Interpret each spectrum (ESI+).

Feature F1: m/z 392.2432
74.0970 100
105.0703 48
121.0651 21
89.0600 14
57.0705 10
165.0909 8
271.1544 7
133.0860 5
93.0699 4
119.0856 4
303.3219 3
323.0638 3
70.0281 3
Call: Ion formula C22H34NO5+; adduct and structure open. Observed at 9.2 min.
Peak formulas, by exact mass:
57.0705 C4H9+
93.0699 C7H9+
105.0703 C8H9+
121.0651 C8H9O+
165.0909 C10H13O2+
271.1544 C14H23O5+

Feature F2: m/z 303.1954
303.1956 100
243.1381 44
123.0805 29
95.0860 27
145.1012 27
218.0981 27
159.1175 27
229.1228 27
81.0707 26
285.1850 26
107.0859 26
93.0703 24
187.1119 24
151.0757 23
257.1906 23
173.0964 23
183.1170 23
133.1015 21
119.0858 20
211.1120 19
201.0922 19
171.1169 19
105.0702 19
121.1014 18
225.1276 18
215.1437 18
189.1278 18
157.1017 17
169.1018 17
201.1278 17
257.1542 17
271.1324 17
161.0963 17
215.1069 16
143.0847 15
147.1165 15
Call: Ion formula C19H27O3+; adduct and structure open. Observed at 9.5 min.
Peak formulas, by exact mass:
81.0707 C6H9+
93.0703 C7H9+
95.0860 C7H11+
105.0702 C8H9+
107.0859 C8H11+
119.0858 C9H11+
121.1014 C9H13+
123.0805 C8H11O+
133.1015 C10H13+
145.1012 C11H13+
147.1165 C11H15+
151.0757 C9H11O2+
157.1017 C12H13+
159.1175 C12H15+
161.0963 C11H13O+
169.1018 C13H13+
171.1169 C13H15+
173.0964 C12H13O+
183.1170 C14H15+
187.1119 C13H15O+
189.1278 C13H17O+
201.0922 C13H13O2+
201.1278 C14H17O+
215.1069 C14H15O2+ (C5H12O lost)
215.1437 C15H19O+ (C4H8O2 lost)
225.1276 C16H17O+ (C3H10O2 lost)
229.1228 C15H17O2+ (C4H10O lost)
243.1381 C16H19O2+ (C3H8O lost)
257.1542 C17H21O2+ (C2H6O lost)
257.1906 C18H25O+ (CH2O2 lost)
285.1850 C19H25O2+ (H2O lost)
303.1956 precursor

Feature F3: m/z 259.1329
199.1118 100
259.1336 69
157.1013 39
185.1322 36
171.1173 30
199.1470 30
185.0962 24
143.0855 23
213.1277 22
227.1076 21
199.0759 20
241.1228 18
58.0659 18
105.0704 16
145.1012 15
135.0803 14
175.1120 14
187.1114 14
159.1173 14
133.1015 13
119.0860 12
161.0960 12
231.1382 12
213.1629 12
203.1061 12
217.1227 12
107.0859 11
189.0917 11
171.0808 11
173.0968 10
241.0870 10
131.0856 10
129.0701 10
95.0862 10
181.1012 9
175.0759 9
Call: Ion formula C16H19O3+; adduct and structure open. Observed at 9.1 min.
Peak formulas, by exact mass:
95.0862 C7H11+
105.0704 C8H9+
107.0859 C8H11+
119.0860 C9H11+
129.0701 C10H9+
131.0856 C10H11+
133.1015 C10H13+
135.0803 C9H11O+
143.0855 C11H11+
145.1012 C11H13+
157.1013 C12H13+
159.1173 C12H15+
161.0960 C11H13O+ (C5H6O2 lost)
171.0808 C12H11O+ (C4H8O2 lost)
171.1173 C13H15+ (C3H4O3 lost)
173.0968 C12H13O+ (C4H6O2 lost)
175.0759 C11H11O2+ (C5H8O lost)
175.1120 C12H15O+ (C4H4O2 lost)
181.1012 C14H13+ (C2H6O3 lost)
185.0962 C13H13O+ (C3H6O2 lost)
185.1322 C14H17+ (C2H2O3 lost)
187.1114 C13H15O+ (C3H4O2 lost)
189.0917 C12H13O2+ (C4H6O lost)
199.0759 C13H11O2+ (C3H8O lost)
199.1118 C14H15O+ (C2H4O2 lost)
203.1061 C13H15O2+ (C3H4O lost)
213.1277 C15H17O+ (CH2O2 lost)
217.1227 C14H17O2+ (C2H2O lost)
227.1076 C15H15O2+ (CH4O lost)
231.1382 C15H19O2+ (CO lost)
241.1228 C16H17O2+ (H2O lost)
259.1336 precursor

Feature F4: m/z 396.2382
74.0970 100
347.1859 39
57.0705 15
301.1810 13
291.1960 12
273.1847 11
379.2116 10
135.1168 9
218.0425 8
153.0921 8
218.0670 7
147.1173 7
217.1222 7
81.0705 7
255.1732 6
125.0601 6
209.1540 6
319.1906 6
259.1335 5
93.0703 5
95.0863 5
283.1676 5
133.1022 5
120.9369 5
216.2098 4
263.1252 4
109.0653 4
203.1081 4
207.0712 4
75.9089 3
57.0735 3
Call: Ion formula C21H34NO6+; adduct and structure open. Observed at 8.8 min.
Peak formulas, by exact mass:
57.0705 C4H9+
81.0705 C6H9+
93.0703 C7H9+
95.0863 C7H11+
109.0653 C7H9O+
125.0601 C7H9O2+
133.1022 C10H13+
135.1168 C10H15+
147.1173 C11H15+
153.0921 C9H13O2+
209.1540 C13H21O2+
217.1222 C14H17O2+
218.0670 C8H12NO6+
273.1847 C18H25O2+
291.1960 C18H27O3+
301.1810 C19H25O3+ (C2H9NO3 lost)
319.1906 C19H27O4+ (C2H7NO2 lost)
347.1859 C20H27O5+ (CH7NO lost)
379.2116 C21H31O6+ (NH3 lost)

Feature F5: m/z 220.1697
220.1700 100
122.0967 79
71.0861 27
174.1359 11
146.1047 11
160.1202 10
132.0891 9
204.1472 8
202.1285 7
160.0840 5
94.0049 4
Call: Likely formula C14H21NO ([M+H]+, ion C14H22NO+). Observed at 9.3 min.
Peak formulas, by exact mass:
71.0861 C5H11+
122.0967 C8H12N+ (C6H10O lost)
220.1700 precursor
Ranked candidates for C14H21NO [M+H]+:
N-(4-ethylphenyl)-2,3-dimethylbutanamide, CCc1ccc(NC(=O)C(C)C(C)C)cc1 (15%)
CCc1ccccc1NC(=O)C(C)C(C)C (in silico) (3%)
something else (82%)

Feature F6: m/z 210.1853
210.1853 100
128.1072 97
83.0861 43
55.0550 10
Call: Ion formula C13H24NO+; adduct and structure open. Observed at 9.3 min.
Peak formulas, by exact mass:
55.0550 C4H7+
83.0861 C6H11+
128.1072 C7H14NO+ (C6H10 lost)
210.1853 precursor

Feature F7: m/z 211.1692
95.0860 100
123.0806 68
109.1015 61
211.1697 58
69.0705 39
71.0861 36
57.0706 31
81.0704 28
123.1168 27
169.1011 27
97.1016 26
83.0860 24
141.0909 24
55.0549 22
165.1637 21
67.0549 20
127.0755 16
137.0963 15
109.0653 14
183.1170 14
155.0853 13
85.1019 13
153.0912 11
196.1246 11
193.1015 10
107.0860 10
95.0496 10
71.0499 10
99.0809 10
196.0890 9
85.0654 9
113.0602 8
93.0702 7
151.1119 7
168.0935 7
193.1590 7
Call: Likely formula C13H22O2 ([M+H]+, ion C13H23O2+). Observed at 9.7 min.
Peak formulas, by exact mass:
55.0549 C4H7+
57.0706 C4H9+
67.0549 C5H7+
69.0705 C5H9+
71.0499 C4H7O+
71.0861 C5H11+
81.0704 C6H9+
83.0860 C6H11+
85.0654 C5H9O+
85.1019 C6H13+
93.0702 C7H9+
95.0496 C6H7O+
95.0860 C7H11+
97.1016 C7H13+
99.0809 C6H11O+
107.0860 C8H11+
109.0653 C7H9O+
109.1015 C8H13+
113.0602 C6H9O2+ (C7H14 lost)
123.0806 C8H11O+ (C5H12O lost)
123.1168 C9H15+ (C4H8O2 lost)
127.0755 C7H11O2+ (C6H12 lost)
137.0963 C9H13O+ (C4H10O lost)
141.0909 C8H13O2+ (C5H10 lost)
151.1119 C10H15O+ (C3H8O lost)
153.0912 C9H13O2+ (C4H10 lost)
165.1637 C12H21+ (CH2O2 lost)
193.1590 C13H21O+ (H2O lost)
211.1697 precursor

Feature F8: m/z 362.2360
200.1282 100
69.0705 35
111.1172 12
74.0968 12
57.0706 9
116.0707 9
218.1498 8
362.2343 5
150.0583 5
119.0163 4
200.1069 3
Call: Formula C18H35NO4S ([M+H]+), rings plus double bonds: 2. No structure assigned. Observed at 9.7 min.
Peak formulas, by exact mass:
57.0706 C4H9+
69.0705 C5H9+
74.0968 C4H12N+
111.1172 C8H15+
116.0707 C5H10NO2+
150.0583 C5H12NO2S+
200.1282 C10H18NO3+
362.2343 precursor

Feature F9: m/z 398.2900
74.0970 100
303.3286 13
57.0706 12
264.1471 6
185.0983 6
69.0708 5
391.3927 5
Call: Ion formula C22H40NO5+; adduct and structure open. Observed at 9.7 min.
Peak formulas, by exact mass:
57.0706 C4H9+
69.0708 C5H9+
74.0970 C4H12N+

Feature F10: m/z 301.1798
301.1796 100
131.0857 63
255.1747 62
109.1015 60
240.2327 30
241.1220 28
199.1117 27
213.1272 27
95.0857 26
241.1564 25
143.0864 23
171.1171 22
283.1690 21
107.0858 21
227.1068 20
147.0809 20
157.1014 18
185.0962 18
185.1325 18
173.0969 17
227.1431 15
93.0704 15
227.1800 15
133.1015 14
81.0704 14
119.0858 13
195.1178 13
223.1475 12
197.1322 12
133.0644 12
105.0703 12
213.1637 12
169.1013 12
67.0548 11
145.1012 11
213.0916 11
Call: Ion formula C19H25O3+; adduct and structure open. Observed at 9.1 min.
Peak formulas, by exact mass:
67.0548 C5H7+
81.0704 C6H9+
93.0704 C7H9+
95.0857 C7H11+
105.0703 C8H9+
107.0858 C8H11+
109.1015 C8H13+
119.0858 C9H11+
131.0857 C10H11+
133.0644 C9H9O+
133.1015 C10H13+
143.0864 C11H11+
145.1012 C11H13+
147.0809 C10H11O+
157.1014 C12H13+
169.1013 C13H13+
171.1171 C13H15+
173.0969 C12H13O+
185.0962 C13H13O+
185.1325 C14H17+
195.1178 C15H15+
197.1322 C15H17+
199.1117 C14H15O+
213.0916 C14H13O2+ (C5H12O lost)
213.1272 C15H17O+ (C4H8O2 lost)
213.1637 C16H21+ (C3H4O3 lost)
227.1068 C15H15O2+ (C4H10O lost)
227.1431 C16H19O+ (C3H6O2 lost)
227.1800 C17H23+ (C2H2O3 lost)
241.1220 C16H17O2+ (C3H8O lost)
255.1747 C18H23O+ (CH2O2 lost)
283.1690 C19H23O2+ (H2O lost)
301.1796 precursor

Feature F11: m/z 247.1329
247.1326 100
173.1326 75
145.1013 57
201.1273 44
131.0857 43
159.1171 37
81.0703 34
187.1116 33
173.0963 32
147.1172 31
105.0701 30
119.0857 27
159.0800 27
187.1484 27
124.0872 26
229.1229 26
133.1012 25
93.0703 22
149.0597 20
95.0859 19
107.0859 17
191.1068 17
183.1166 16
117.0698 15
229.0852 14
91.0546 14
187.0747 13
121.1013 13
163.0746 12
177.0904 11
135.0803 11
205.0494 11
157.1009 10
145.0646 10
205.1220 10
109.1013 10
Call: Ion formula C15H19O3+; adduct and structure open. Observed at 9.6 min.
Peak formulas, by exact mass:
81.0703 C6H9+
91.0546 C7H7+
93.0703 C7H9+
95.0859 C7H11+
105.0701 C8H9+
107.0859 C8H11+
109.1013 C8H13+
117.0698 C9H9+
119.0857 C9H11+
121.1013 C9H13+
131.0857 C10H11+
133.1012 C10H13+
135.0803 C9H11O+
145.0646 C10H9O+
145.1013 C11H13+
147.1172 C11H15+
149.0597 C9H9O2+ (C6H10O lost)
157.1009 C12H13+ (C3H6O3 lost)
159.0800 C11H11O+ (C4H8O2 lost)
159.1171 C12H15+ (C3H4O3 lost)
173.0963 C12H13O+ (C3H6O2 lost)
173.1326 C13H17+ (C2H2O3 lost)
177.0904 C11H13O2+ (C4H6O lost)
183.1166 C14H15+ (CH2O2 + H2O lost)
187.1116 C13H15O+ (C2H4O2 lost)
191.1068 C12H15O2+ (C3H4O lost)
201.1273 C14H17O+ (CH2O2 lost)
205.1220 C13H17O2+ (C2H2O lost)
229.1229 C15H17O2+ (H2O lost)
247.1326 precursor

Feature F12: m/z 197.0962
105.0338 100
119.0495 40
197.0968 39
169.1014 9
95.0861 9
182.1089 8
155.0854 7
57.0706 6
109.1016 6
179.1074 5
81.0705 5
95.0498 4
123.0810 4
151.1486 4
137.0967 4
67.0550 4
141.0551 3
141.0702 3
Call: Ion formula C14H13O+; adduct and structure open. Observed at 9.6 min.
Peak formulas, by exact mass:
81.0705 C6H9+
105.0338 C7H5O+ (C7H8 lost)
119.0495 C8H7O+ (C6H6 lost)
155.0854 C12H11+ (C2H2O lost)
169.1014 C13H13+ (CO lost)
197.0968 precursor

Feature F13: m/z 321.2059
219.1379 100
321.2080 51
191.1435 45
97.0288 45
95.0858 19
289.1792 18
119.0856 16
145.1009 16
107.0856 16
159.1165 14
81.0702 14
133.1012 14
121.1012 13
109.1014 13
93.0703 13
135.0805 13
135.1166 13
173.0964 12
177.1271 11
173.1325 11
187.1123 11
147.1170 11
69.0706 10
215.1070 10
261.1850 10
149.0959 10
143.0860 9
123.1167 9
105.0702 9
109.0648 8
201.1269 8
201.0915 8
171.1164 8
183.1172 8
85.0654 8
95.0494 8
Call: Ion formula C19H29O4+; adduct and structure open. Observed at 9.7 min.
Peak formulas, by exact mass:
69.0706 C5H9+
81.0702 C6H9+
85.0654 C5H9O+
93.0703 C7H9+
95.0494 C6H7O+
95.0858 C7H11+
97.0288 C5H5O2+
105.0702 C8H9+
107.0856 C8H11+
109.0648 C7H9O+
109.1014 C8H13+
119.0856 C9H11+
121.1012 C9H13+
123.1167 C9H15+
133.1012 C10H13+
135.0805 C9H11O+
135.1166 C10H15+
143.0860 C11H11+
145.1009 C11H13+
147.1170 C11H15+
149.0959 C10H13O+
159.1165 C12H15+
171.1164 C13H15+
173.0964 C12H13O+
173.1325 C13H17+
177.1271 C12H17O+
187.1123 C13H15O+
191.1435 C13H19O+
201.1269 C14H17O+
219.1379 C14H19O2+
261.1850 C17H25O2+ (C2H4O2 lost)
321.2080 precursor

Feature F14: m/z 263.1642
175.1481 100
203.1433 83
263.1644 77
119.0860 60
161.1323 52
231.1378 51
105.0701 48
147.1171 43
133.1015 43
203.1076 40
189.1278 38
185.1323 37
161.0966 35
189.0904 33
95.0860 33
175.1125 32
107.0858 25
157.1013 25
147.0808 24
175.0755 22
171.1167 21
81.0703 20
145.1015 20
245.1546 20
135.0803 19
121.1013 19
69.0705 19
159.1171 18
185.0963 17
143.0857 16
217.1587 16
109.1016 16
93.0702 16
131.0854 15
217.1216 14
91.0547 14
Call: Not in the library, but it fragments like Damsin (C=C1C(=O)OC2C1CCC(C)C1CCC(=O)C12C) offset by +14.0157 = +CH2. Likely C16H22O3, observed as [M+H]+. The link is tentative. Observed at 9.4 min.
Peak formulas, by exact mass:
81.0703 C6H9+
91.0547 C7H7+
93.0702 C7H9+
95.0860 C7H11+
105.0701 C8H9+
107.0858 C8H11+
109.1016 C8H13+
119.0860 C9H11+
121.1013 C9H13+
131.0854 C10H11+
133.1015 C10H13+
135.0803 C9H11O+
143.0857 C11H11+
145.1015 C11H13+
147.0808 C10H11O+
147.1171 C11H15+
157.1013 C12H13+
159.1171 C12H15+
161.0966 C11H13O+
161.1323 C12H17+
171.1167 C13H15+ (C3H8O3 lost)
175.0755 C11H11O2+ (C5H12O lost)
175.1125 C12H15O+ (C4H8O2 lost)
175.1481 C13H19+ (C3H4O3 lost)
185.0963 C13H13O+ (C3H10O2 lost)
185.1323 C14H17+ (C2H6O3 lost)
189.0904 C12H13O2+ (C4H10O lost)
189.1278 C13H17O+ (C3H6O2 lost)
203.1076 C13H15O2+ (C3H8O lost)
203.1433 C14H19O+ (C2H4O2 lost)
217.1587 C15H21O+ (CH2O2 lost)
231.1378 C15H19O2+ (CH4O lost)
245.1546 C16H21O2+ (H2O lost)
263.1644 precursor

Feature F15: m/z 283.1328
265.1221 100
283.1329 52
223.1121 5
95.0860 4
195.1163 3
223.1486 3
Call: Ion formula C18H19O3+; adduct and structure open. Observed at 9.0 min.
Peak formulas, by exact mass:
223.1121 C16H15O+ (C2H4O2 lost)
265.1221 C18H17O2+ (H2O lost)
283.1329 precursor

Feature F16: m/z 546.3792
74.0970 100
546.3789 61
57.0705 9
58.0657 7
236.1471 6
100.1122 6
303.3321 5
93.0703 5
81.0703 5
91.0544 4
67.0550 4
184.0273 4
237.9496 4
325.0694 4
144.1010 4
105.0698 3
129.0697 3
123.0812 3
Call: Ion formula C32H52NO6+; adduct and structure open. Observed at 9.3 min.
Peak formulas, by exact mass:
57.0705 C4H9+
58.0657 C3H8N+
67.0550 C5H7+
74.0970 C4H12N+
81.0703 C6H9+
91.0544 C7H7+
93.0703 C7H9+
100.1122 C6H14N+
546.3789 precursor

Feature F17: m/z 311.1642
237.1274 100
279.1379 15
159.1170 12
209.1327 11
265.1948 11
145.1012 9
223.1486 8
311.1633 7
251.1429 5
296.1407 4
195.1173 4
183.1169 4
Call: Ion formula C20H23O3+; adduct and structure open. Observed at 9.2 min.
Peak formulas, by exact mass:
145.1012 C11H13+
159.1170 C12H15+
195.1173 C15H15+
209.1327 C16H17+
223.1486 C17H19+ (C3H4O3 lost)
237.1274 C17H17O+ (C3H6O2 lost)
251.1429 C18H19O+ (C2H4O2 lost)
279.1379 C19H19O2+ (CH4O lost)
311.1633 precursor

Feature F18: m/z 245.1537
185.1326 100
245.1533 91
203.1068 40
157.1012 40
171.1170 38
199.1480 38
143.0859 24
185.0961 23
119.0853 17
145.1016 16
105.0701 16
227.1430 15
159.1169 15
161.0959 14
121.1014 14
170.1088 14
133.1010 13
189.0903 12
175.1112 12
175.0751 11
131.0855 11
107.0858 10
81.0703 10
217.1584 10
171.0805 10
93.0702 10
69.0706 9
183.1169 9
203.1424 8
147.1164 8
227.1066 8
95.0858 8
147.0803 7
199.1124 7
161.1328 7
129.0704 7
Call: Ion formula C16H21O2+; adduct and structure open. Observed at 9.8 min.
Peak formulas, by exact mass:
69.0706 C5H9+
81.0703 C6H9+
93.0702 C7H9+
95.0858 C7H11+
105.0701 C8H9+
107.0858 C8H11+
119.0853 C9H11+
121.1014 C9H13+
129.0704 C10H9+
131.0855 C10H11+
133.1010 C10H13+
143.0859 C11H11+
145.1016 C11H13+
147.0803 C10H11O+ (C6H10O lost)
147.1164 C11H15+ (C5H6O2 lost)
157.1012 C12H13+ (C4H8O2 lost)
159.1169 C12H15+ (C4H6O2 lost)
161.0959 C11H13O+ (C5H8O lost)
161.1328 C12H17+ (C4H4O2 lost)
170.1088 C13H14+•
171.0805 C12H11O+ (C4H10O lost)
171.1170 C13H15+ (C3H6O2 lost)
175.0751 C11H11O2+ (C5H10 lost)
175.1112 C12H15O+ (C4H6O lost)
183.1169 C14H15+ (C2H6O2 lost)
185.0961 C13H13O+ (C3H8O lost)
185.1326 C14H17+ (C2H4O2 lost)
199.1124 C14H15O+ (C2H6O lost)
199.1480 C15H19+ (CH2O2 lost)
203.1068 C13H15O2+ (C3H6 lost)
217.1584 C15H21O+ (CO lost)
227.1430 C16H19O+ (H2O lost)
245.1533 precursor

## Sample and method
Source given for the study: environmental samples
Acquired on: Q Exactive HF
Preparation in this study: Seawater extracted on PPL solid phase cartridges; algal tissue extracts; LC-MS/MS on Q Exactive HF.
Setting: kelp forest site 1
Extract: PPL solid phase extraction
Material: seawater dissolved organic matter
Water position: Mid_water
Dataset: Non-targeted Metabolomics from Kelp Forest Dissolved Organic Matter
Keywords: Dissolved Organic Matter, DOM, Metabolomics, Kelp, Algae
